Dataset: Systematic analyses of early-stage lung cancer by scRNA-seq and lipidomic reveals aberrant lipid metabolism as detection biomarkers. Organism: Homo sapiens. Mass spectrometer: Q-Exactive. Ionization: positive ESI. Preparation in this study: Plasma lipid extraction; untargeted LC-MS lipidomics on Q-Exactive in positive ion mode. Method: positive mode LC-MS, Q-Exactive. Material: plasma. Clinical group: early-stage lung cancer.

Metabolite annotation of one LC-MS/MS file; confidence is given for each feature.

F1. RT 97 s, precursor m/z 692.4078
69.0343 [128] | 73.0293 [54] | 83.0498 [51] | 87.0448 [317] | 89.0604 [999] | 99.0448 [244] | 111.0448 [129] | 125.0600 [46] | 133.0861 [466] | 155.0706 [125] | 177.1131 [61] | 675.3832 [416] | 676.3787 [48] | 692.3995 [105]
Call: C30H62NO16+; most likely C30H58O16 as [M+NH4]+. No structure assigned.
Assigned peaks: 676.3787 C29H58NO16+; 675.3832 C30H59O16+; 177.1131 C8H17O4+; 155.0706 C8H11O3+; 133.0861 C6H13O3+; 125.0600 C7H9O2+; 111.0448 C6H7O2+; 99.0448 C5H7O2+; 89.0604 C4H9O2+; 87.0448 C4H7O2+; 83.0498 C5H7O+; 73.0293 C3H5O2+; 69.0343 C4H5O+

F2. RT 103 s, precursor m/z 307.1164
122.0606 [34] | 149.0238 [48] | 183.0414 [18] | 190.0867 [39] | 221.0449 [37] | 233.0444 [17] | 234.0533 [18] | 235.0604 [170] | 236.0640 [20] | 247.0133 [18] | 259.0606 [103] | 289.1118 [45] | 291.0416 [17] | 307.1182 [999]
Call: C16H19O6+; most likely C16H18O6 as [M+H]+. No structure assigned.
Assigned peaks: 307.1182 C16H19O6+ precursor; 259.0606 C14H11O5+; 235.0604 C12H11O5+; 233.0444 C12H9O5+; 221.0449 C11H9O5+; 149.0238 C8H5O3+
Candidates for C16H18O6 [M+H]+, with the chance of each: Cimifugin, COc1c2c(cc3oc(CO)cc(=O)c13)OC(C(C)(C)O)C2: 0.44; COCc1cc(=O)c2c(O)c3c(cc2o1)OC(C(C)(C)O)C3: 0.27; something else: 0.29

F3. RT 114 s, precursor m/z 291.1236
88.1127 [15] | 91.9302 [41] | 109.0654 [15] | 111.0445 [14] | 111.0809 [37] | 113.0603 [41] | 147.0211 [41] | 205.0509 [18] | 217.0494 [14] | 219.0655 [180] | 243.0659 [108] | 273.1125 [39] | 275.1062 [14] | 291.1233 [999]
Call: C16H19O5+; most likely C16H18O5 as [M+H]+. No structure assigned. Likely class: Benzopyrans.
Assigned peaks: 291.1233 C16H19O5+ precursor; 273.1125 C16H17O4+; 243.0659 C14H11O4+; 219.0655 C12H11O4+; 217.0494 C12H9O4+; 205.0509 C11H9O4+; 113.0603 C6H9O2+; 111.0809 C7H11O+; 111.0445 C6H7O2+; 109.0654 C7H9O+
Candidates for C16H18O5 [M+H]+, with the chance of each: 5-O-Methylvisamminol, COc1c2c(cc3oc(C)cc(=O)c13)OC(C(C)(C)O)C2: 0.30; COc1cc2c(c3oc(C)cc(=O)c13)CC(C(C)(C)O)O2 (in silico): 0.07; something else: 0.63

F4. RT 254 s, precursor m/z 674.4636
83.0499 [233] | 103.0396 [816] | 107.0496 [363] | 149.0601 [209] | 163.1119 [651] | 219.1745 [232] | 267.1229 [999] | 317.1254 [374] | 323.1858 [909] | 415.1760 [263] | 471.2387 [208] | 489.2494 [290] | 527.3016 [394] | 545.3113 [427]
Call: C39H64NO8+; most likely C39H60O8 as [M+NH4]+. No structure assigned.
Assigned peaks: 545.3113 C31H45O8+; 489.2494 C27H37O8+; 323.1858 C18H27O5+; 317.1254 C14H21O8+; 267.1229 C14H19O5+; 219.1745 C15H23O+; 163.1119 C11H15O+; 149.0601 C9H9O2+; 107.0496 C7H7O+; 103.0396 C4H7O3+; 83.0499 C5H7O+
Candidates for C39H60O8 [M+NH4]+, with the chance of each: CC(C)(C)c1cc(CCC(=O)OCC(CO)(CO)COC(=O)CCc2cc(C(C)(C)C)c(O)c(C(C)(C)C)c2)cc(C(C)(C)C)c1O: 0.48; something else: 0.52

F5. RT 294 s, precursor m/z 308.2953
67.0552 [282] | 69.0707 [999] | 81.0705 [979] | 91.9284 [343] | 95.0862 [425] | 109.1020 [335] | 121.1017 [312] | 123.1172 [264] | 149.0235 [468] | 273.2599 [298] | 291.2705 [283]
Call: Composition C20H38NO+; not identified further.
Assigned peaks: 291.2705 C20H35O+; 273.2599 C20H33+; 123.1172 C9H15+; 121.1017 C9H13+; 109.1020 C8H13+; 95.0862 C7H11+; 81.0705 C6H9+; 69.0707 C5H9+; 67.0552 C5H7+
